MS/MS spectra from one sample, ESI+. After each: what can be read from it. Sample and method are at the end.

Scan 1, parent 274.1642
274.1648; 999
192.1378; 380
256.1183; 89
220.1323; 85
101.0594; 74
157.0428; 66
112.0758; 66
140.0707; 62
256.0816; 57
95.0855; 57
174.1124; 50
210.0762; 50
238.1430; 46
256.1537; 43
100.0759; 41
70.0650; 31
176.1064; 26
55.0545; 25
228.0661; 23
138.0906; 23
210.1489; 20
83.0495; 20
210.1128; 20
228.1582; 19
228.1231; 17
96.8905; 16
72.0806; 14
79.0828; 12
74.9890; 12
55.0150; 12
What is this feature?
Fragment formulas: 220.1323 C13H18NO2+, 192.1378 C12H18NO+, 101.0594 C5H9O2+. Likely formula C13H23NO5 ([M+H]+, ion C13H24NO5+). Confidence 0.84. RT 475 s.

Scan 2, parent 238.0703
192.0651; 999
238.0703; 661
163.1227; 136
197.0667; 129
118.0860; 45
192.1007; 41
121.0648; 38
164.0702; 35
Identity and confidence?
Likely formula C11H11NO5 ([M+H]+, ion C11H12NO5+). Confidence 0.73. RT 476 s.

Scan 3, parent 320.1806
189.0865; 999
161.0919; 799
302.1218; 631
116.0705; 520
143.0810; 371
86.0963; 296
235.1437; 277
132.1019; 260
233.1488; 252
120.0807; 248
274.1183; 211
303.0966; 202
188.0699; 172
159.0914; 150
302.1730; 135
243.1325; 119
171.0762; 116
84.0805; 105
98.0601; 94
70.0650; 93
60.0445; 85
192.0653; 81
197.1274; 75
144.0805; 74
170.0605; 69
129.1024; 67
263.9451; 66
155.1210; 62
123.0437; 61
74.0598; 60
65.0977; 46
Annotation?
Peaks explained: 189.0865 C7H13N2O4+, 161.0919 C6H13N2O3+, 143.0810 C6H11N2O2+, 132.1019 C6H14NO2+, 116.0705 C5H10NO2+, 86.0963 C5H12N+. Likely formula C13H25N3O6 ([M+H]+, ion C13H26N3O6+). Likely class: Carboxylic acids and derivatives. Confidence 0.95. RT 477 s.

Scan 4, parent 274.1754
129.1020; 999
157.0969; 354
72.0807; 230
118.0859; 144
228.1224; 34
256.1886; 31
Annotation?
Likely formula C12H23N3O4 ([M+H]+, ion C12H24N3O4+). Confidence 0.99. RT 479 s.
Structure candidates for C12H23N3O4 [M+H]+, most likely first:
  Gly-Val-Val, CC(C)C(NC(=O)C(NC(=O)CN)C(C)C)C(=O)O 0.45
  Val-Gly-Val, CC(C)C(N)C(=O)NCC(=O)NC(C(=O)O)C(C)C 0.05
  other 0.50

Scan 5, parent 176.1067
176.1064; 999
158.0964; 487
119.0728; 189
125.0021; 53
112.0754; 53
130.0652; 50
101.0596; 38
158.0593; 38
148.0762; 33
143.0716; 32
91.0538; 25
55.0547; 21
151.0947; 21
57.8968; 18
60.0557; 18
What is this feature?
Assigned ions: 158.0964 C11H12N+, 112.0754 C6H10NO+. Composition C11H14NO+; not identified further. Confidence 1.00. RT 480 s.

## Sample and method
Organism: Homo sapiens
Method: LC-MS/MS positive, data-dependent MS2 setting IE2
Material: stool
Extract: wet
Treatment: vegan diet
Title: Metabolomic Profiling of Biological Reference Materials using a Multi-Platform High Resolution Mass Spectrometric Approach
Keywords: Metabolomics, Biofluid
